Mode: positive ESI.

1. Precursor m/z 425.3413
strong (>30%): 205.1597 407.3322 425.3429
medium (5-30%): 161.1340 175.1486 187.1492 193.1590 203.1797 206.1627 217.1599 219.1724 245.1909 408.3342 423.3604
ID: The ion is C29H45O2+. Class: Prenol lipids. Eluted at 8.1 min.
Annotated peaks: 425.3429 C29H45O2+ (precursor) | 407.3322 C29H43O+ (H2O lost) | 245.1909 C17H25O+ | 217.1599 C15H21O+ | 205.1597 C14H21O+ | 203.1797 C15H23+ | 193.1590 C13H21O+ | 187.1492 C14H19+ | 175.1486 C13H19+

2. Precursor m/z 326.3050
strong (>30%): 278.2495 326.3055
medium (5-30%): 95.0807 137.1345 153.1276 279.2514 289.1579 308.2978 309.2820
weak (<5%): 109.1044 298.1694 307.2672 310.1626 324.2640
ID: The ion is C20H40NO2+. Eluted at 9.3 min.
Annotated peaks: 326.3055 C20H40NO2+ (precursor) | 278.2495 C18H32NO+ (C2H8O lost) | 153.1276 C10H17O+

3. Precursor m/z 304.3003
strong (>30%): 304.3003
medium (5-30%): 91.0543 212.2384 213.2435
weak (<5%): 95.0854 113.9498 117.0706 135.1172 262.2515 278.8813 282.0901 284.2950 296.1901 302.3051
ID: The ion is C21H38N+. Class: Benzene and substituted derivatives. Eluted at 7.3 min.
Annotated peaks: 304.3003 C21H38N+ (precursor) | 212.2384 C14H30N+ (C7H8 lost) | 135.1172 C10H15+ | 117.0706 C9H9+ | 95.0854 C7H11+ | 91.0543 C7H7+

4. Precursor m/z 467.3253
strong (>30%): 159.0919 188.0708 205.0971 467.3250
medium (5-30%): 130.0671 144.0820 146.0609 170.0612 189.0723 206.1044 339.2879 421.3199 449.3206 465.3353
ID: C29H42N2O3, [M+H]+: FA 18:2 amide of tryptophan or an isomer (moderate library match). Double-bond position and branching are not determined. Eluted at 9.5 min.
Annotated peaks: 467.3250 C29H43N2O3+ (precursor) | 421.3199 C28H41N2O+ (CH2O2 lost) | 205.0971 C11H13N2O2+ | 188.0708 C11H10NO2+ | 170.0612 C11H8NO+ | 159.0919 C10H11N2+ | 146.0609 C9H8NO+ | 144.0820 C10H10N+

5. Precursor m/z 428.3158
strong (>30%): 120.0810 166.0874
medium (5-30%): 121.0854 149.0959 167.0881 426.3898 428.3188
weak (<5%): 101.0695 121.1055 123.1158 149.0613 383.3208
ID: Tentative: FA 18:2 amide of phenylalanine (C27H41NO3, [M+H]+). Eluted at 9.8 min.
Annotated peaks: 428.3188 C27H42NO3+ (precursor) | 166.0874 C9H12NO2+ | 120.0810 C8H10N+

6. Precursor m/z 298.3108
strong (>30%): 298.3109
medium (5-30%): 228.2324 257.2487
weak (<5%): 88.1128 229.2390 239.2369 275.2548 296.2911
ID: Likely formula C19H39NO ([M+H]+, ion C19H40NO+). Class: Fatty Acyls. Eluted at 10.3 min.
Annotated peaks: 298.3109 C19H40NO+ (precursor) | 239.2369 C16H31O+ (C3H9N lost) | 228.2324 C14H30NO+ (C5H10 lost) | 88.1128 C5H14N+

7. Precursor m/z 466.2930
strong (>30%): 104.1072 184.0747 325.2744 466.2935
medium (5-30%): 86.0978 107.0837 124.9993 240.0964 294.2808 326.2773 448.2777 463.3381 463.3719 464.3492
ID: The ion is C22H45NO7P+. Class: Glycerophospholipids. Eluted at 7.3 min.
Annotated peaks: 466.2935 C22H45NO7P+ (precursor) | 325.2744 C20H37O3+ | 294.2808 C19H36NO+ | 184.0747 C5H15NO4P+ | 124.9993 C2H6O4P+ | 104.1072 C5H14NO+

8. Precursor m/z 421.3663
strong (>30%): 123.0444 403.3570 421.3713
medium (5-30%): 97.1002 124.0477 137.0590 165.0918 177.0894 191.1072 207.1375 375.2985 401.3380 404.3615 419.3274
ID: Likely formula C27H48O3 ([M+H]+, ion C27H49O3+). Eluted at 10.5 min.
Annotated peaks: 421.3713 C27H49O3+ (precursor) | 403.3570 C27H47O2+ (H2O lost) | 207.1375 C13H19O2+ | 191.1072 C12H15O2+ | 165.0918 C10H13O2+ | 137.0590 C8H9O2+ | 123.0444 C7H7O2+

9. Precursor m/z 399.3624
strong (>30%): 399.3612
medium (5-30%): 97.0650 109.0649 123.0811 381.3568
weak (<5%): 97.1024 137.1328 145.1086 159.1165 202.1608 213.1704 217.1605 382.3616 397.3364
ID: The ion is C28H47O+. Eluted at 13.3 min.
Annotated peaks: 399.3612 C28H47O+ (precursor) | 382.3616 C28H46+• | 217.1605 C15H21O+ | 159.1165 C12H15+ | 137.1328 C10H17+ | 123.0811 C8H11O+ | 109.0649 C7H9O+ | 97.1024 C7H13+ | 97.0650 C6H9O+
Structure candidates for C28H46O [M+H]+, most likely first: CCC(C)CCCC(C)C1CCC2C3CCC4=CC(=O)CCC4(C)C3CCC12C: 21% | campest-4-en-3-one, CC(C)C(C)CCC(C)C1CCC2C3CCC4=CC(=O)CCC4(C)C3CCC12C: 9% | CC(C)CCCC(C)C1CCC2C3C(C)CC4=CC(=O)CCC4(C)C3CCC12C: 6% | CCC(CCCC(C)C)C1CCC2C3CCC4=CC(=O)CCC4(C)C3CCC12C: 4% | CCC(CCCC1CCC2C3CCC4=CC(=O)CCC4(C)C3CCC12C)C(C)C: 4% | other: 56%

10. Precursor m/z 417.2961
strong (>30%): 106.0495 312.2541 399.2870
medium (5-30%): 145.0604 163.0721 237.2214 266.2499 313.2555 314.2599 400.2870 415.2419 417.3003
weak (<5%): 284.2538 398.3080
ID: Likely formula C21H40N2O6 ([M+H]+, ion C21H41N2O6+). Class: Carboxylic acids and derivatives. Eluted at 7.2 min.
Annotated peaks: 417.3003 C21H41N2O6+ (precursor) | 399.2870 C21H39N2O5+ (H2O lost) | 312.2541 C18H34NO3+ | 266.2499 C17H32NO+ | 237.2214 C16H29O+ | 163.0721 C5H11N2O4+ | 145.0604 C5H9N2O3+ | 106.0495 C3H8NO3+
Structure candidates for C21H40N2O6 [M+H]+, most likely first: CCCCCCCCCCCCCC(O)CC(=O)NCC(=O)NC(CO)C(=O)O (in silico): 20% | CC(C)CCCCCCCCCCC(O)CC(=O)NCC(=O)NC(CO)C(=O)O (in silico): 4% | other: 76%

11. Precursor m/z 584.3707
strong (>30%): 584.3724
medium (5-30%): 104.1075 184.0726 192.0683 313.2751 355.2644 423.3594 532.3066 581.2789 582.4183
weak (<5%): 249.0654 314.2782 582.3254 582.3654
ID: The ion is best explained as C31H55NO7P+. Eluted at 7.2 min.
Annotated peaks: 584.3724 C31H55NO7P+ (precursor) | 355.2644 C24H35O2+ | 313.2751 C19H37O3+ | 184.0726 C5H15NO4P+ | 104.1075 C5H14NO+

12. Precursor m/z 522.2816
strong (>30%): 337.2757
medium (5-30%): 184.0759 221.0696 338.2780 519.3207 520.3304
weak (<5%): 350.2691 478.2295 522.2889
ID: The ion is C24H45NO9P+. Eluted at 6.9 min.
Annotated peaks: 522.2889 C24H45NO9P+ (precursor) | 350.2691 C21H36NO3+ | 337.2757 C21H37O3+ | 184.0759 C12H10NO+

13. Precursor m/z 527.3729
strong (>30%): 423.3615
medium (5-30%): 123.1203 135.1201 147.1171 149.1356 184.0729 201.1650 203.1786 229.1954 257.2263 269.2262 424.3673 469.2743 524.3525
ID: The ion is C33H51O5+. Eluted at 8.0 min.
Annotated peaks: 423.3615 C30H47O+ | 269.2262 C20H29+ | 257.2263 C19H29+ | 229.1954 C17H25+ | 203.1786 C15H23+ | 201.1650 C15H21+ | 147.1171 C11H15+

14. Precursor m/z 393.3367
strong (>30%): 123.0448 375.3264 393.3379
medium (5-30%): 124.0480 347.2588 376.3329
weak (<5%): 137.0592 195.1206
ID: Likely formula C25H44O3 ([M+H]+, ion C25H45O3+). Eluted at 9.6 min.
Annotated peaks: 393.3379 C25H45O3+ (precursor) | 376.3329 C25H44O2+• | 375.3264 C25H43O2+ (H2O lost) | 137.0592 C8H9O2+ | 123.0448 C7H7O2+

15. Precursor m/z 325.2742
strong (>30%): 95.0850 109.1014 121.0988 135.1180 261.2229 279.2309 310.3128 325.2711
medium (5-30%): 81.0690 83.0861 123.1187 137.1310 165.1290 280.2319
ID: The ion is C20H37O3+. Class: Fatty Acyls. Eluted at 7.8 min.
Annotated peaks: 279.2309 C18H31O2+ (C2H6O lost) | 261.2229 C18H29O+ (C2H8O2 lost) | 135.1180 C10H15+ | 109.1014 C8H13+ | 95.0850 C7H11+ | 83.0861 C6H11+

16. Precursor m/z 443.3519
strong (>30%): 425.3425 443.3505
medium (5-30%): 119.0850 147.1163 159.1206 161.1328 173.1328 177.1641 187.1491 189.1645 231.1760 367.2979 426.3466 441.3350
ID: The ion is C29H47O3+. Eluted at 7.6 min.
Annotated peaks: 443.3505 C29H47O3+ (precursor) | 425.3425 C29H45O2+ (H2O lost) | 367.2979 C26H39O+ (C3H8O2 lost) | 231.1760 C16H23O+ | 189.1645 C14H21+ | 187.1491 C14H19+ | 177.1641 C13H21+ | 173.1328 C13H17+ | 161.1328 C12H17+ | 147.1163 C11H15+ | 119.0850 C9H11+

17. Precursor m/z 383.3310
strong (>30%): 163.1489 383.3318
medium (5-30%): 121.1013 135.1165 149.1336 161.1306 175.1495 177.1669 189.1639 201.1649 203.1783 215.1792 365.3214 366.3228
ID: The ion is C27H43O+. Eluted at 8.5 min.
Annotated peaks: 383.3318 C27H43O+ (precursor) | 365.3214 C27H41+ (H2O lost) | 215.1792 C16H23+ | 201.1649 C15H21+ | 189.1639 C14H21+ | 175.1495 C13H19+ | 163.1489 C12H19+ | 149.1336 C11H17+ | 135.1165 C10H15+ | 121.1013 C9H13+

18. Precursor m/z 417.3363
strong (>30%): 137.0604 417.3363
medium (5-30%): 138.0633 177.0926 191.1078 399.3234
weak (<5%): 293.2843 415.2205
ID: The ion is C27H45O3+. Eluted at 8.8 min.
Annotated peaks: 417.3363 C27H45O3+ (precursor) | 293.2843 C20H37O+ | 191.1078 C12H15O2+ | 137.0604 C8H9O2+

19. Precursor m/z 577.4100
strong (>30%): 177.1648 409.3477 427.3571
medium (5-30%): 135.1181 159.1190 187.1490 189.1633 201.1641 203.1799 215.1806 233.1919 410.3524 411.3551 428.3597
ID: The ion is C34H57O7+. Eluted at 6.9 min.
Annotated peaks: 427.3571 C29H47O2+ | 409.3477 C29H45O+ | 233.1919 C16H25O+ | 215.1806 C16H23+ | 203.1799 C15H23+ | 201.1641 C15H21+ | 189.1633 C14H21+ | 187.1490 C14H19+ | 177.1648 C13H21+ | 135.1181 C10H15+

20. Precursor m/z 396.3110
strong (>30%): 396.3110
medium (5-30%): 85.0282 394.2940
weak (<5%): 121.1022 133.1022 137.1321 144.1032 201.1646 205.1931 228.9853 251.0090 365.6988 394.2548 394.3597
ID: Level 3: CAR 16:2 | C23H41NO4 | [M+H]+. Eluted at 6.9 min.
Annotated peaks: 396.3110 C23H42NO4+ (precursor) | 201.1646 C15H21+ | 144.1032 C7H14NO2+ | 137.1321 C10H17+ | 133.1022 C10H13+ | 121.1022 C9H13+ | 85.0282 C4H5O2+

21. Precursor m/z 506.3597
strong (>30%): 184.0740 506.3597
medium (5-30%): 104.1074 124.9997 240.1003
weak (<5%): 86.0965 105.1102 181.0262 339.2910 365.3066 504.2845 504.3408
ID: [M+H]+ of LPC O-18:2, C26H52NO6P. Eluted at 8.0 min.
Annotated peaks: 506.3597 C26H53NO6P+ (precursor) | 365.3066 C23H41O3+ | 339.2910 C21H39O3+ | 240.1003 C8H19NO5P+ | 184.0740 C5H15NO4P+ | 181.0262 C5H10O5P+ | 124.9997 C2H6O4P+ | 104.1074 C5H14NO+ | 86.0965 C5H12N+

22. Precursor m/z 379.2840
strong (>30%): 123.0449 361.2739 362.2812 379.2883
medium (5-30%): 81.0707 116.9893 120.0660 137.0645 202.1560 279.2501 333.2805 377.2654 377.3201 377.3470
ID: Likely formula C23H38O4 ([M+H]+, ion C23H39O4+). Eluted at 8.4 min.
Annotated peaks: 379.2883 C23H39O4+ (precursor) | 362.2812 C23H38O3+• | 361.2739 C23H37O3+ (H2O lost) | 333.2805 C22H37O2+ (CH2O2 lost) | 123.0449 C7H7O2+ | 81.0707 C6H9+
Structure candidates for C23H38O4 [M+H]+, most likely first: 17-(3,5-dihydroxyphenyl)heptadecanoic acid, O=C(O)CCCCCCCCCCCCCCCCc1cc(O)cc(O)c1 (in silico): 10% | other: 90%

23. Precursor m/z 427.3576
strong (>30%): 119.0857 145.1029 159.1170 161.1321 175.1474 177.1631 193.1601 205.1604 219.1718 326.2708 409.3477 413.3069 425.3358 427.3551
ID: The ion is C29H47O2+. Class: Prenol lipids. Eluted at 7.6 min.
Annotated peaks: 427.3551 C29H47O2+ (precursor) | 409.3477 C29H45O+ (H2O lost) | 205.1604 C14H21O+ | 193.1601 C13H21O+ | 177.1631 C13H21+ | 175.1474 C13H19+ | 161.1321 C12H17+ | 159.1170 C12H15+ | 119.0857 C9H11+

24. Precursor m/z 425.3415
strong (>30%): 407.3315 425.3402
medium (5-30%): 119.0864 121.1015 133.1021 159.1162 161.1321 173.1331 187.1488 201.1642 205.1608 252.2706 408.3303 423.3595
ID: The ion is C29H45O2+. Eluted at 7.3 min.
Annotated peaks: 425.3402 C29H45O2+ (precursor) | 407.3315 C29H43O+ (H2O lost) | 201.1642 C15H21+ | 187.1488 C14H19+ | 173.1331 C13H17+ | 161.1321 C12H17+ | 159.1162 C12H15+ | 133.1021 C10H13+ | 121.1015 C9H13+ | 119.0864 C9H11+

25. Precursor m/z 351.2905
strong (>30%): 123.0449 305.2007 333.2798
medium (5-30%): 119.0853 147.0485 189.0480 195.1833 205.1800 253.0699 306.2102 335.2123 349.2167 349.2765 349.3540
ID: The ion is C22H39O3+. Eluted at 8.3 min.
Annotated peaks: 333.2798 C22H37O2+ (H2O lost) | 205.1800 C11H25O3+ | 123.0449 C7H7O2+ | 119.0853 C9H11+
Structure candidates for C22H38O3 [M+H]+, most likely first: 5-(15-hydroxyhexadecyl)benzene-1,3-diol, CC(O)CCCCCCCCCCCCCCc1cc(O)cc(O)c1: 6% | 2-(5-hydroxy-2,3-dimethyltetradecyl)benzene-1,4-diol, CCCCCCCCCC(O)CC(C)C(C)Cc1cc(O)ccc1O: 4% | other: 90%

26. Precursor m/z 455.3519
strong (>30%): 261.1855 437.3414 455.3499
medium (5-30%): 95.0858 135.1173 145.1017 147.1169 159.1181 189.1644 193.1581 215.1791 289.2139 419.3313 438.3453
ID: The ion is C30H47O3+. Class: Prenol lipids. Eluted at 7.0 min.
Annotated peaks: 455.3499 C30H47O3+ (precursor) | 437.3414 C30H45O2+ (H2O lost) | 419.3313 C30H43O+ (2 H2O lost) | 261.1855 C17H25O2+ | 215.1791 C16H23+ | 193.1581 C13H21O+ | 189.1644 C14H21+ | 159.1181 C12H15+ | 147.1169 C11H15+ | 145.1017 C11H13+ | 135.1173 C10H15+ | 95.0858 C7H11+

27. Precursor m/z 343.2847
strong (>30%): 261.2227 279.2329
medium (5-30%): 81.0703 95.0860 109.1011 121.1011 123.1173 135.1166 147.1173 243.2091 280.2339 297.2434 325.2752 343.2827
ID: The ion is C20H39O4+. Class: Fatty Acyls. Eluted at 7.8 min.
Annotated peaks: 343.2827 C20H39O4+ (precursor) | 325.2752 C20H37O3+ (H2O lost) | 297.2434 C18H33O3+ (C2H6O lost) | 279.2329 C18H31O2+ (C2H8O2 lost) | 261.2227 C18H29O+ (C2H10O3 lost) | 147.1173 C11H15+ | 135.1166 C10H15+ | 123.1173 C9H15+ | 121.1011 C9H13+ | 109.1011 C8H13+ | 95.0860 C7H11+ | 81.0703 C6H9+

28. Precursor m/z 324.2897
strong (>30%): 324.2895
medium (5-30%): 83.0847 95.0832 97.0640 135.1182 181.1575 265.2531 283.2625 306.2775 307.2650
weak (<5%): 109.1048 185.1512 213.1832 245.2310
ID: The ion is C20H38NO2+. Eluted at 8.4 min.
Annotated peaks: 324.2895 C20H38NO2+ (precursor) | 307.2650 C20H35O2+ (NH3 lost) | 283.2625 C18H35O2+ (C2H3N lost) | 265.2531 C18H33O+ (C2H5NO lost) | 135.1182 C10H15+ | 97.0640 C6H9O+ | 83.0847 C6H11+

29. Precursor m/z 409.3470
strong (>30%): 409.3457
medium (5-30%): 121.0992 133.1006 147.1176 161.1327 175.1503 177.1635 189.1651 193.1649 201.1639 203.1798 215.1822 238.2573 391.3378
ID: The ion is C29H45O+. Eluted at 6.9 min.
Annotated peaks: 409.3457 C29H45O+ (precursor) | 391.3378 C29H43+ (H2O lost) | 203.1798 C15H23+ | 201.1639 C15H21+ | 189.1651 C14H21+ | 177.1635 C13H21+ | 161.1327 C12H17+ | 147.1176 C11H15+ | 133.1006 C10H13+

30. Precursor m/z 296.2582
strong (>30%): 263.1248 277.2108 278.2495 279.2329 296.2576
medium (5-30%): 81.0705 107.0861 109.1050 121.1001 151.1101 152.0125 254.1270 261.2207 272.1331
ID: The ion is C18H34NO2+. Eluted at 8.1 min.
Annotated peaks: 296.2576 C18H34NO2+ (precursor) | 279.2329 C18H31O2+ (NH3 lost) | 278.2495 C18H32NO+ (H2O lost) | 261.2207 C18H29O+ (H2O + NH3 lost) | 107.0861 C8H11+ | 81.0705 C6H9+

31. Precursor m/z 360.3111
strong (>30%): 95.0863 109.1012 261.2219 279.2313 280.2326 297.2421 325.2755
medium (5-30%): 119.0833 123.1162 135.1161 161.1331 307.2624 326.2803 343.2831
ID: Likely formula C20H38O4 ([M+NH4]+, ion C20H42NO4+). Class: Fatty Acyls. Eluted at 7.8 min.
Annotated peaks: 343.2831 C20H39O4+ (NH3 lost) | 325.2755 C20H37O3+ (H2O + NH3 lost) | 307.2624 C20H35O2+ (2 H2O + NH3 lost) | 297.2421 C18H33O3+ (C2H9NO lost) | 279.2313 C18H31O2+ (C2H11NO2 lost) | 261.2219 C18H29O+ (C2H13NO3 lost) | 161.1331 C12H17+ | 135.1161 C10H15+ | 123.1162 C9H15+ | 109.1012 C8H13+ | 95.0863 C7H11+

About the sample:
Sample origin: Mus musculus
MS platform: maXis
Study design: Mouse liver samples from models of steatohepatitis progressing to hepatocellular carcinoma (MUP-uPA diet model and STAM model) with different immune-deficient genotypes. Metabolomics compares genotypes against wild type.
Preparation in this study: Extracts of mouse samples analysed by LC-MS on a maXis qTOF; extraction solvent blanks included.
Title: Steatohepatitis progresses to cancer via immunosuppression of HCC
Tags: HCC, NAFLD, NASH
